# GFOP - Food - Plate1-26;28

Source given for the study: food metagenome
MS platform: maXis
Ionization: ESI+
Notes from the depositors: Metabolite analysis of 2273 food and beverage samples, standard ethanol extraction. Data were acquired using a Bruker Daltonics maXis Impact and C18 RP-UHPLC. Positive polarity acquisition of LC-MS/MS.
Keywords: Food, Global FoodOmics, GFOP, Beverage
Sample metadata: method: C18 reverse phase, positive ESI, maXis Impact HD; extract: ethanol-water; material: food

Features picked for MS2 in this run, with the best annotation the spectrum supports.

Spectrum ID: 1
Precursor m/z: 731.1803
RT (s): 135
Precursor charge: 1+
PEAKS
> 163.0382/19 [C9H7O3+]
> 164.0416/3
> 215.0526/2
> 359.0733/3
> 374.0746/4
> 377.0845/100
> 378.0880/20
> 379.0907/4
> 411.0592/2
> 585.1150/3
END
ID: Composition C32H36NaO18+; not identified further.

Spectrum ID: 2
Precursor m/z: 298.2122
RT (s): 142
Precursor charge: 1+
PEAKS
> 81.0450/25 [C4H5N2+]
> 95.0601/13 [C5H7N2+]
> 95.0833/3
> 107.0603/21 [C6H7N2+]
> 124.0867/65 [C6H10N3+]
> 125.0705/64 [C6H9N2O+]
> 126.0717/3
> 142.0969/51 [C6H12N3O+]
> 143.1009/4
> 163.0405/3
> 280.2025/100 [C15H26N3O2+]
> 281.2058/11
> 282.2109/2
> 298.2128/20 [precursor]
END
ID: Tentative composition C15H28N3O3+.

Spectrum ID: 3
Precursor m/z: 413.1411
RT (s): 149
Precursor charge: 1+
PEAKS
> 120.0636/4
> 135.0436/7
> 136.0614/100
> 137.0622/8
> 145.0296/5
> 162.0408/79
> 163.0391/45 [C9H7O3+]
> 201.0038/4
> 219.0187/4
> 237.0246/8
> 281.1006/24
> 282.1017/4
> 309.0679/6
> 327.0745/10
END
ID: Tentative: N6-Threonylcarbamoyladenosine (C15H20N6O8, [M+H]+), CC(O)C(NC(=O)Nc1ncnc2c1ncn2C1OC(CO)C(O)C1O)C(=O)O, or a close isomer.

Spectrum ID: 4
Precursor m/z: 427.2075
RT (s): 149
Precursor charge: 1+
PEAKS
> 145.0278/22 [C9H5O2+]
> 150.0923/9 [C9H12NO+]
> 163.0383/19 [C9H7O3+]
> 177.0542/100 [C10H9O3+]
> 178.0584/10
> 216.1209/7 [C10H18NO4+]
> 248.1258/4 [C14H18NO3+]
> 266.0983/34
> 343.1647/12 [C19H23N2O4+]
> 344.1650/5 [C16H26NO7+]
> 373.1705/4
> 425.1325/6
END
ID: Likely formula C20H30N2O8 ([M+H]+, ion C20H31N2O8+). Class: Cinnamic acids and derivatives.
Ranked candidates for C20H30N2O8 [M+H]+: COc1cc(C=CC(=O)NCCCCNCC(=O)C(O)C(O)C(O)CO)ccc1O (in silico), p=0.21 | not listed, p=0.79

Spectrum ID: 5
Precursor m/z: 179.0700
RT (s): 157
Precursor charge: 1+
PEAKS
> 79.0543/4
> 91.0522/4 [C7H7+]
> 94.0417/15
> 119.0491/3
> 122.0361/32
> 135.0454/4
> 136.0504/3
> 137.0592/100 [C8H9O2+]
> 138.0619/9
> 164.0490/4
> 179.0697/8 [precursor]
END
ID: Composition C10H11O3+; not identified further.

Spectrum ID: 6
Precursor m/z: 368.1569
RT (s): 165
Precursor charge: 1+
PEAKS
> 120.0822/4
> 136.0615/31
> 148.0625/10
> 175.0996/3
> 204.1240/13
> 218.1038/71
> 219.1066/7
> 236.1144/100 [C10H14N5O2+]
> 237.1171/9
> 368.1545/3 [precursor]
END
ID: Likely formula C15H21N5O6 ([M+H]+, ion C15H22N5O6+). Class: Purine nucleosides.
Ranked candidates for C15H21N5O6 [M+H]+: O=C(O)CCCCNc1ncnc2c1ncn2C1OC(CO)C(O)C1O, p=0.22 | CC(CCNc1ncnc2c1ncn2C1OC(CO)C(O)C1O)C(=O)O (in silico), p=0.16 | not listed, p=0.62

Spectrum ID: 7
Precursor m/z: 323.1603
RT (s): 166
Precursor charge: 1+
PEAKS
> 117.0327/11 [C8H5O+]
> 145.0278/66 [C9H5O2+]
> 146.0313/5
> 149.0591/12 [C9H9O2+]
> 177.0543/100 [C10H9O3+]
> 178.0576/8
END
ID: Likely formula C16H22N2O5 ([M+H]+, ion C16H23N2O5+).
Ranked candidates for C16H22N2O5 [M+H]+: Feruloyl lysine, COc1cc(C=CC(=O)NCCCCC(N)C(=O)O)ccc1O (in silico), p=0.12 | COc1cc(C=CC(=O)NC(CCCCN)C(=O)O)ccc1O (in silico), p=0.03 | not listed, p=0.85

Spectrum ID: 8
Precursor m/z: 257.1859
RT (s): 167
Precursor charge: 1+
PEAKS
> 70.0651/13 [C4H8N+]
> 84.0802/5 [C5H10N+]
> 116.0706/100 [C5H10NO2+]
> 117.0737/7
> 134.0797/9 [C5H12NO3+]
> 142.1223/34 [C8H16NO+]
> 143.1263/5
> 211.1803/5 [C12H23N2O+]
> 257.1848/18 [precursor]
END
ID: Likely formula C13H24N2O3 ([M+H]+, ion C13H25N2O3+).
Ranked candidates for C13H24N2O3 [M+H]+: NCCCCCCCC(=O)N1CCCC1C(=O)O (in silico), p=0.22 | not listed, p=0.78

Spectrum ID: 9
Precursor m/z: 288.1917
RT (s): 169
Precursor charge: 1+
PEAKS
> 84.0442/28 [C4H6NO+]
> 86.0960/27 [C5H12N+]
> 128.1078/5 [C7H14NO+]
> 129.1007/45 [C6H13N2O+]
> 130.0506/5 [C5H8NO3+]
> 130.0887/5
> 143.1167/5 [C7H15N2O+]
> 157.1342/9 [C8H17N2O+]
> 158.0802/100 [C7H12NO3+]
> 159.0810/7
> 170.0975/5 [C12H12N+]
> 175.1080/24 [C7H15N2O3+]
> 185.1053/5 [C12H13N2+]
> 210.0927/7
END
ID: Likely formula C13H25N3O4 ([M+H]+, ion C13H26N3O4+).

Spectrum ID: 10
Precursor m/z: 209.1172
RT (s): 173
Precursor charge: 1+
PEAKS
> 79.0545/40 [C6H7+]
> 91.0542/48 [C7H7+]
> 93.0698/31 [C7H9+]
> 105.0694/43 [C8H9+]
> 107.0489/23 [C7H7O+]
> 107.0854/70 [C8H11+]
> 117.0694/19 [C9H9+]
> 121.0644/25 [C8H9O+]
> 121.1005/22 [C9H13+]
> 129.0698/15 [C10H9+]
> 130.0773/15
> 131.0852/100 [C10H11+]
> 145.1010/35 [C11H13+]
> 149.0959/60 [C10H13O+]
END
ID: Composition C12H17O3+; not identified further.

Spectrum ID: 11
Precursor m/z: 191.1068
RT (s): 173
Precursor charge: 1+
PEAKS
> 91.0541/32 [C7H7+]
> 103.0548/9 [C8H7+]
> 105.0709/20 [C8H9+]
> 115.0541/22 [C9H7+]
> 116.0606/15
> 117.0697/19 [C9H9+]
> 128.0619/10
> 129.0696/17 [C10H9+]
> 130.0772/29
> 131.0854/100 [C10H11+]
> 132.0872/9
> 143.0853/5 [C11H11+]
> 145.1003/27 [C11H13+]
> 147.0818/6
END
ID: Composition C12H15O2+; not identified further. Another ion of the same compound would help confirm this.

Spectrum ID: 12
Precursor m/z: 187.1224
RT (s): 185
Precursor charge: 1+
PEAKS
> 115.0538/4
> 128.0608/10
> 130.0645/11 [C9H8N+]
> 142.0666/5
> 143.0723/90
> 144.0781/17
> 154.0641/18
> 155.0716/27
> 156.0776/4
> 157.0870/4
> 158.0954/100 [C11H12N+]
> 159.0990/8
> 168.0796/15
> 170.0954/42 [C12H12N+]
END
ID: Composition C12H15N2+; not identified further.

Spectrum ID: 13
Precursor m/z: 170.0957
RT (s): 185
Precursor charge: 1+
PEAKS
> 103.0534/8 [C8H7+]
> 115.0528/13 [C9H7+]
> 117.0570/6
> 128.0607/49
> 130.0646/39 [C9H8N+]
> 141.0678/9 [C11H9+]
> 142.0772/6
> 143.0771/9
> 152.0620/11
> 154.0645/100 [C11H8N+]
> 155.0711/71
> 167.0719/29
> 168.0794/42
> 170.0950/28 [precursor]
END
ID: Composition C12H12N+; not identified further.

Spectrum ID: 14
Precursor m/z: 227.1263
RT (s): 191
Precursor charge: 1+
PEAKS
> 79.0539/20 [C6H7+]
> 91.0540/29 [C7H7+]
> 93.0691/27 [C7H9+]
> 105.0688/36 [C8H9+]
> 107.0480/18 [C7H7O+]
> 107.0846/49 [C8H11+]
> 119.0844/21 [C9H11+]
> 121.0635/28 [C8H9O+]
> 121.1000/27 [C9H13+]
> 129.0688/17 [C10H9+]
> 131.0841/100 [C10H11+]
> 145.0991/39 [C11H13+]
> 149.0944/96 [C10H13O+]
> 163.1103/17 [C11H15O+]
END
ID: Level 2: 12-hydroxyjasmonic acid | C12H18O4 | [M+H]+ | O=C(O)CC1CCC(=O)C1CC=CCCO

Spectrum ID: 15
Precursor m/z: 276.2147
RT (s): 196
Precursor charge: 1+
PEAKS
> 79.0531/16 [C6H7+]
> 81.0700/20 [C6H9+]
> 93.0688/43 [C7H9+]
> 95.0847/37 [C7H11+]
> 107.0848/29 [C8H11+]
> 109.0996/24 [C8H13+]
> 120.0808/20 [C8H10N+]
> 121.0996/30 [C9H13+]
> 165.0172/19
> 196.2040/51 [C13H26N+]
> 198.1838/89 [C12H24NO+]
> 222.1817/55 [C14H24NO+]
> 240.1944/46 [C14H26NO2+]
> 258.2032/100 [C14H28NO3+]
END
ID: Likely formula C14H29NO4 ([M+H]+, ion C14H30NO4+).

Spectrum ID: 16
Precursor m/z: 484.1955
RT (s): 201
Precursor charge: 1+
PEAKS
> 225.1611/64 [C17H21+]
> 227.1774/20 [C17H23+]
> 253.1559/18 [C18H21O+]
> 257.1331/33
> 271.1666/100 [C18H23O2+]
> 272.1695/19
> 285.1255/18 [C21H17O+]
> 299.1609/32 [C19H23O3+]
> 303.1382/28
> 313.1224/29
> 331.1332/23
> 420.1806/21 [C22H30NO5S+]
> 448.1758/17 [C23H30NO6S+]
> 466.1859/25 [C23H32NO7S+]
END
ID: Likely formula C23H33NO8S ([M+H]+, ion C23H34NO8S+).

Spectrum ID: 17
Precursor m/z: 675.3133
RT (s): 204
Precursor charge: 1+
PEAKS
> 148.0585/27
> 159.1109/25
> 187.1056/26
> 201.0850/42 [C8H13N2O4+]
> 201.1208/24
> 229.1154/30
> 247.1259/19 [C10H19N2O5+]
> 254.1471/34
> 272.1581/38
> 282.1419/98
> 300.1522/100
> 316.1476/32
> 429.1934/78
> 430.1977/18
END
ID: Likely formula C28H46N6O13 ([M+H]+, ion C28H47N6O13+). Class: Carboxylic acids and derivatives.
Ranked candidates for C28H46N6O13 [M+H]+: CC(=O)NC(C)C(=O)NC(CO)C(=O)NC(C(=O)NC(CCC(=O)O)C(=O)NC(C(=O)NC(CCC(=O)O)C(=O)O)C(C)C)C(C)C (in silico), p=0.15 | not listed, p=0.85

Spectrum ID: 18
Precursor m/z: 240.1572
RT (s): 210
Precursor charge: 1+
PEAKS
> 70.0648/36 [C4H8N+]
> 83.0476/6 [C5H7O+]
> 91.0552/5 [C7H7+]
> 97.1008/11 [C7H13+]
> 102.0896/4 [C5H12NO+]
> 107.0848/8 [C8H11+]
> 116.0699/100 [C5H10NO2+]
> 125.0933/5
> 184.0944/13 [C9H14NO3+]
> 240.1546/12
END
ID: Composition C13H22NO3+; not identified further. Class: Carboxylic acids and derivatives.

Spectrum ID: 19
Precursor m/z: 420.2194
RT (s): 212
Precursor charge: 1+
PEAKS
> 70.0645/3
> 97.1002/4 [C7H13+]
> 116.0691/48 [C5H10NO2+]
> 117.0711/3
> 125.0946/6 [C8H13O+]
> 137.0950/2
> 161.0936/4
> 165.0888/4 [C10H13O2+]
> 194.1519/3
> 207.0995/2
> 240.1566/100 [C13H22NO3+]
> 241.1604/13
> 259.0786/2
END
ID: Likely formula C19H33NO9 ([M+H]+, ion C19H34NO9+).

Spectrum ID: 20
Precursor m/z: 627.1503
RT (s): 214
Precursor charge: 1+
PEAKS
> 129.1003/4
> 145.0492/5 [C6H9O4+]
> 178.0872/5
> 215.1381/4
> 245.0913/10
> 246.0951/6
> 291.0923/8 [C8H19O11+]
> 292.1006/6
> 303.0469/100 [C15H11O7+]
> 304.0492/13
> 535.7592/4
> 542.0061/4
> 624.0254/43
> 625.0278/7
END
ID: Composition C27H31O17+; not identified further.
Ranked candidates: Delphinidin 3,5-diglucoside, OCC1OC(Oc2cc3c(OC4OC(CO)C(O)C(O)C4O)cc(O)cc3[o+]c2-c2cc(O)c(O)c(O)c2)C(O)C(O)C1O as [M]+, p=0.17 | q-Gal-glu, O=c1c(OC2OC(CO)C(O)C(O)C2O)c(-c2ccc(O)c(O)c2)oc2cc(OC3OC(CO)C(O)C(O)C3O)cc(O)c12 as [M+H]+, p=0.08 | not listed, p=0.75

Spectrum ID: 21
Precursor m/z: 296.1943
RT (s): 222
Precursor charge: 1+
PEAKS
> 83.0597/4
> 95.0596/100 [C5H7N2+]
> 96.0620/5
> 112.0856/83 [C5H10N3+]
> 113.0879/4
> 218.1625/8 [C13H20N3+]
> 236.1738/41 [C13H22N3O+]
> 237.1756/4
> 296.1943/6 [precursor]
END
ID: Likely formula C15H25N3O3 ([M+H]+, ion C15H26N3O3+).

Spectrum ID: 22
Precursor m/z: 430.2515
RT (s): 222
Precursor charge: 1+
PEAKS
> 107.0590/3
> 124.0853/12 [C6H10N3+]
> 125.0692/14 [C6H9N2O+]
> 142.0958/30 [C6H12N3O+]
> 165.0165/7 [C8H5O4+]
> 250.1891/100 [C14H24N3O+]
> 251.1921/16
> 268.1994/79 [C14H26N3O2+]
> 269.2032/13
> 285.0728/4
> 430.2511/8 [precursor]
END
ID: Likely formula C20H35N3O7 ([M+H]+, ion C20H36N3O7+). Class: Fatty Acyls.
Ranked candidates for C20H35N3O7 [M+H]+: CCCCCCCC(=O)NC(COC1OC(CO)C(O)C(O)C1O)Cc1cnc[nH]1 (in silico), p=0.22 | not listed, p=0.78

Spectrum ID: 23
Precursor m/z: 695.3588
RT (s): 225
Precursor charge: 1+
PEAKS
> 221.1264/2 [C12H17N2O2+]
> 222.1104/32 [C12H16NO3+]
> 223.1134/4
> 293.1833/17
> 294.1862/3
> 457.2293/3
> 458.2343/1
> 474.2550/2 [C25H36N3O6+]
> 513.3022/2
> 514.3057/1
> 531.3131/4
> 532.3159/1
> 678.3364/1
> 695.3586/100 [precursor]
END
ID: Likely formula C37H50N4O9 ([M+H]+, ion C37H51N4O9+). Class: Phenols.
Ranked candidates for C37H50N4O9 [M+H]+: NCCCN(CCCCN(CCCNC(=O)CCc1ccc(O)c(O)c1)C(=O)CCc1ccc(O)c(O)c1)C(=O)CCc1ccc(O)c(O)c1, p=0.19 | O=C(CCc1ccc(O)c(O)c1)NCCCNCCCCN(CCCNC(=O)CCc1ccc(O)c(O)c1)C(=O)CCc1ccc(O)c(O)c1 (in silico), p=0.19 | not listed, p=0.62

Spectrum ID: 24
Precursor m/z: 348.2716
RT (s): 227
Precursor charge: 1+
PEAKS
> 93.0691/22 [C7H9+]
> 95.0846/23 [C7H11+]
> 123.0431/36 [C7H7O2+]
> 123.0795/20 [C8H11O+]
> 135.1165/19 [C10H15+]
> 222.1095/24
> 268.2604/88 [C17H34NO+]
> 270.2408/18 [C16H32NO2+]
> 276.2280/27
> 294.2400/74 [C18H32NO2+]
> 303.0478/21
> 312.2515/66 [C18H34NO3+]
> 330.2605/100 [C18H36NO4+]
> 348.2711/79 [precursor]
END
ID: Likely formula C18H37NO5 ([M+H]+, ion C18H38NO5+).

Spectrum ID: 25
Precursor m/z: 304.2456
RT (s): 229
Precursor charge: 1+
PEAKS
> 81.0692/13 [C6H9+]
> 93.0694/12 [C7H9+]
> 95.0845/27 [C7H11+]
> 107.0837/11 [C8H11+]
> 109.1002/14 [C8H13+]
> 121.0996/12 [C9H13+]
> 156.1367/12 [C9H18NO+]
> 224.2354/46 [C15H30N+]
> 226.2137/24 [C14H28NO+]
> 240.2301/12 [C15H30NO+]
> 250.2139/36 [C16H28NO+]
> 268.2241/46 [C16H30NO2+]
> 286.2345/100 [C16H32NO3+]
> 287.2394/11
END
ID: Likely formula C16H33NO4 ([M+H]+, ion C16H34NO4+).

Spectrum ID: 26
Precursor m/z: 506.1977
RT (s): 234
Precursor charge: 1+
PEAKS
> 145.0266/16 [C9H5O2+]
> 146.0310/2
> 151.0738/4
> 177.0526/100 [C10H9O3+]
> 178.0560/12
> 344.1464/7 [C19H22NO5+]
END
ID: Composition C25H32NO10+; not identified further.

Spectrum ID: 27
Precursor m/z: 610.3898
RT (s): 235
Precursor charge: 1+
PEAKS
> 161.1308/5 [C12H17+]
> 219.1004/8 [C13H15O3+]
> 255.2081/22 [C19H27+]
> 256.2102/7
> 273.2187/5 [C19H29O+]
> 303.0471/13 [C15H11O7+]
> 323.0896/6 [C19H15O5+]
> 324.0923/9
> 435.2703/14 [C25H39O6+]
> 440.1867/7 [C21H30NO9+]
> 592.3795/100 [C33H54NO8+]
> 593.3817/44
> 594.3845/8
> 610.3906/39 [precursor]
END
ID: Likely formula C33H55NO9 ([M+H]+, ion C33H56NO9+).
Ranked candidates for C33H55NO9 [M+H]+: CC1C2C(CC3C4CCC5CC(OC6OC(CO)C(O)C(O)C6O)CCC5(C)C4CCC32C)OC12NCC(CO)CC2O (in silico), p=0.18 | not listed, p=0.82

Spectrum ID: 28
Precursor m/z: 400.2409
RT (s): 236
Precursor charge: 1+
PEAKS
> 95.0595/24 [C5H7N2+]
> 112.0857/37 [C5H10N3+]
> 113.0882/2
> 220.1786/8 [C13H22N3+]
> 238.1891/100 [C13H24N3O+]
> 239.1919/14
> 400.2408/5 [precursor]
END
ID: Likely formula C19H33N3O6 ([M+H]+, ion C19H34N3O6+).
Ranked candidates for C19H33N3O6 [M+H]+: CCCCCCCC(=O)NCCc1cncn1C1OC(CO)C(O)C(O)C1O (in silico), p=0.18 | not listed, p=0.82

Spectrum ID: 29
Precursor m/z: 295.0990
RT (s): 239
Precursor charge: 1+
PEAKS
> 69.0331/22 [C4H5O+]
> 71.0122/8 [C3H3O2+]
> 73.0281/27 [C3H5O2+]
> 81.0329/6 [C5H5O+]
> 85.0274/76 [C4H5O2+]
> 87.0423/5 [C4H7O2+]
> 97.0268/90 [C5H5O2+]
> 109.0285/6 [C6H5O2+]
> 115.0374/100 [C5H7O3+]
> 127.0383/17 [C6H7O3+]
> 133.0473/54 [C5H9O4+]
> 145.0482/26 [C6H9O4+]
> 163.0564/7
> 179.0316/25 [C9H7O4+]
END
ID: Composition C11H19O9+; not identified further.

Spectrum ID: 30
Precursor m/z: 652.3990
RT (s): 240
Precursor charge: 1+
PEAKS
> 255.2076/11 [C19H27+]
> 273.2179/24 [C19H29O+]
> 383.2905/16 [C26H39O2+]
> 412.3165/34
> 413.3199/10
> 430.3272/39 [C27H44NO3+]
> 431.3304/12
> 472.3367/15 [C29H46NO4+]
> 490.3482/7 [C29H48NO5+]
> 574.3682/7 [C33H52NO7+]
> 592.3779/100 [C33H54NO8+]
> 593.3804/41
> 594.3845/7
> 652.3986/84 [precursor]
END
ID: Likely formula C35H57NO10 ([M+H]+, ion C35H58NO10+). Class: Steroids and steroid derivatives.
Ranked candidates for C35H57NO10 [M+H]+: CC(=O)OC1CC(CO)CNC12OC1CC3C4CCC5CC(OC6OC(CO)C(O)C(O)C6O)CCC5(C)C4CCC3(C)C1C2C (in silico), p=0.15 | not listed, p=0.85

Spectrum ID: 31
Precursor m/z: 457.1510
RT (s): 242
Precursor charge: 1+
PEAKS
> 73.0278/13 [C3H5O2+]
> 85.0273/43 [C4H5O2+]
> 91.0382/7 [C3H7O3+]
> 97.0274/41 [C5H5O2+]
> 109.0267/11 [C6H5O2+]
> 115.0373/44 [C5H7O3+]
> 127.0370/45 [C6H7O3+]
> 133.0477/37 [C5H9O4+]
> 145.0474/100 [C6H9O4+]
> 146.0514/8
> 163.0583/30 [C6H11O5+]
> 241.0679/10 [C11H13O6+]
> 259.0778/9 [C11H15O7+]
> 295.0987/14 [C11H19O9+]
END
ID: Composition C17H29O14+; not identified further.

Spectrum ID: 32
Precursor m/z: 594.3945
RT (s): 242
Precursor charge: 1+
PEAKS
> 149.0944/3
> 161.1308/6 [C12H17+]
> 255.2082/31 [C19H27+]
> 256.2113/7
> 273.2183/5 [C19H29O+]
> 435.2701/23 [C25H39O6+]
> 436.2738/7
> 547.3578/3
> 574.3693/5
> 576.3840/100 [C33H54NO7+]
> 577.3859/42
> 578.3871/8
> 592.3788/12
> 594.3942/25 [precursor]
END
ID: Likely formula C33H55NO8 ([M+H]+, ion C33H56NO8+). Class: Steroids and steroid derivatives.
Ranked candidates for C33H55NO8 [M+H]+: CC1CNC2(OC3CC4C5CCC6CC(OC7OC(CO)C(O)C(O)C7O)CCC6(C)C5CCC4(C)C3C2C)C(O)C1 (in silico), p=0.18 | not listed, p=0.82

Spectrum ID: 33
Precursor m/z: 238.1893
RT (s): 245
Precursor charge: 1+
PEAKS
> 68.0499/3
> 83.0592/5 [C4H7N2+]
> 95.0593/100 [C5H7N2+]
> 96.0616/4
> 109.0998/15 [C8H13+]
> 112.0854/50 [C5H10N3+]
> 238.1893/8 [precursor]
END
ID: Likely formula C13H23N3O ([M+H]+, ion C13H24N3O+).
